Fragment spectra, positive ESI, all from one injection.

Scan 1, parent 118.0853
58.0639(100) [C3H8N+] 67.0298(41) 60.9871(20) 55.9308(7)
ID: Composition C5H12NO2+; not identified further. Estimated probability 0.96. Eluted at 13 s.

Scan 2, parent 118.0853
58.0641(100) [C3H8N+] 57.0593(30) 55.9315(28) 50.0141(15) 56.0479(14) [C3H6N+] 59.0078(6) 68.0271(5)
ID: Composition C5H12NO2+; not identified further. Class: Carboxylic acids and derivatives. Estimated probability 1.00. Eluted at 17 s.

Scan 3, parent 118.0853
58.0647(100) [C3H8N+] 55.9359(22) 71.9310(16) 59.0663(6)
ID: Composition C5H12NO2+; not identified further. Class: Carboxylic acids and derivatives. Estimated probability 0.97. Eluted at 18 s.

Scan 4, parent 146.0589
51.0220(100) [C4H3+] 63.0233(34) [C5H3+] 74.0149(31) 50.0143(28) 75.0250(13) 65.0377(13) [C5H5+] 77.0407(11) 52.9379(8) 66.0397(8) 52.0271(7)
ID: Composition C9H8NO+; not identified further. Estimated probability 1.00. Eluted at 48 s.

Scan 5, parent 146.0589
51.0222(100) [C4H3+] 63.0240(24) [C5H3+] 77.0383(24) [C6H5+] 75.0201(23) 74.0132(20) 55.9324(17) 66.0399(15) 89.0395(15) [C7H5+] 50.0140(13) 65.0377(7) [C5H5+]
ID: Composition C9H8NO+; not identified further. Estimated probability 1.00. Eluted at 50 s.

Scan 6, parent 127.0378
51.0227(100) [C4H3+] 50.0150(44) 53.0026(35) [C3HO+] 55.0165(22) [C3H3O+] 68.9930(15) 57.9352(5)
ID: Composition C6H7O3+; not identified further. Estimated probability 1.00. Eluted at 53 s.

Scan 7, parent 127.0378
50.0134(100) 51.0227(63) [C4H3+] 79.0171(44) [C5H3O+] 53.0023(35) [C3HO+] 86.0124(29) 62.0129(24) 55.9321(9) 54.0336(6) 57.9312(6)
ID: Composition C6H7O3+; not identified further. Estimated probability 0.91. Eluted at 56 s.

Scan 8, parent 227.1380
68.0491(100) [C4H6N+] 58.0644(42) [C3H8N+] 86.0599(23) [C4H8NO+] 57.0207(17) 70.0645(13) [C4H8N+] 81.0491(12) 128.0452(10) 72.0790(9) [C4H10N+] 58.0295(6) [C2H4NO+] 98.0426(5)
ID: Ion C11H19N2O3+, likely [M+H]+ of C11H18N2O3; structure open. Class: Carboxylic acids and derivatives. Estimated probability 0.94. Eluted at 62 s.
Structure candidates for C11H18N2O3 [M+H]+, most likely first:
  cyclo(L-Leu-L-4-Hyp), CC(C)CC1NC(=O)C2CC(O)CN2C1=O (8%)
  CC(C)CC1NC(=O)C2C(O)CCN2C1=O (4%)
  other (88%)

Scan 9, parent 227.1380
68.0486(100) [C4H6N+] 58.0637(20) [C3H8N+] 69.0525(11) 107.0589(9) [C6H7N2+] 82.0506(7) 54.0335(7) [C3H4N+] 69.0340(6) [C4H5O+] 56.0452(6) 86.0572(5) 57.0524(4)
ID: Ion C11H19N2O3+, likely [M+H]+ of C11H18N2O3; structure open. Estimated probability 0.95. Eluted at 63 s.
Structure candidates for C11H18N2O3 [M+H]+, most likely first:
  CC(C)CC1NC(=O)C2C(O)CCN2C1=O (10%)
  cyclo(L-Leu-L-4-Hyp), CC(C)CC1NC(=O)C2CC(O)CN2C1=O (9%)
  CCC(C)C1NC(=O)C2C(O)CCN2C1=O (6%)
  CCC(C)C1NC(=O)C2CC(O)CN2C1=O (4%)
  other (71%)

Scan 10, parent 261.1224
68.0490(100) [C4H6N+] 77.0365(52) 103.0518(29) 91.0522(24) 86.0594(16) [C4H8NO+] 120.0790(15) [C8H10N+] 69.0545(15) 65.0381(14) [C5H5+] 70.0640(11) [C4H8N+] 104.0556(8)
ID: Ion C14H17N2O3+, likely [M+H]+ of C14H16N2O3; structure open. Class: Carboxylic acids and derivatives. Estimated probability 0.98. Eluted at 63 s.
Structure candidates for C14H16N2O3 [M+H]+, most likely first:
  cyclo(Phe-4-Hyp), O=C1C(Cc2ccccc2)N=C(O)C2CC(O)CN12 (34%)
  cyclo(-L-Phe-D-6-Hyp), O=C1C(Cc2ccccc2)N=C(O)C2(O)CCCN12 (7%)
  CC12CCC(=O)N1C(Cc1ccccc1)C(=O)N2O (6%)
  O=C1NC(Cc2ccccc2)C(=O)N2CCC(O)C12 (5%)
  other (48%)

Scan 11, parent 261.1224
68.0485(100) [C4H6N+] 77.0373(77) [C6H5+] 103.0517(41) 58.0642(30) [C3H8N+] 91.0514(17) [C2H7N2O2+] 130.0626(15) 104.0607(13) 86.0603(12) [C4H8NO+] 54.0340(12) [C3H4N+] 152.0645(12)
ID: Ion C14H17N2O3+, likely [M+H]+ of C14H16N2O3; structure open. Class: Carboxylic acids and derivatives. Estimated probability 0.96. Eluted at 65 s.
Structure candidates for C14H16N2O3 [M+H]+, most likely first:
  cyclo(Phe-4-Hyp), O=C1C(Cc2ccccc2)N=C(O)C2CC(O)CN12 (33%)
  cyclo(-L-Phe-D-6-Hyp), O=C1C(Cc2ccccc2)N=C(O)C2(O)CCCN12 (7%)
  CC12CCC(=O)N1C(Cc1ccccc1)C(=O)N2O (6%)
  O=C1NC(Cc2ccccc2)C(=O)N2CCC(O)C12 (5%)
  other (49%)

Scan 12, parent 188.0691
89.0381(100) [C7H5+] 63.0226(68) [C5H3+] 115.0520(59) 77.0381(35) [C6H5+] 65.0400(24) [C5H5+] 51.0219(21) [C4H3+] 90.0432(20) 75.0231(18) 66.0470(11) 114.0421(9)
ID: Composition C11H10NO2+; not identified further. Estimated probability 1.00. Eluted at 75 s.

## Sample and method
Sample origin: Antarctic bacteria
Mass spectrometer: Agilent QTOF
Preparation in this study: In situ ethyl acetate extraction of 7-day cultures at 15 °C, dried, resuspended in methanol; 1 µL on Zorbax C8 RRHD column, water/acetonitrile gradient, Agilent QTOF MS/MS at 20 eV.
Medium: CGA
Dataset: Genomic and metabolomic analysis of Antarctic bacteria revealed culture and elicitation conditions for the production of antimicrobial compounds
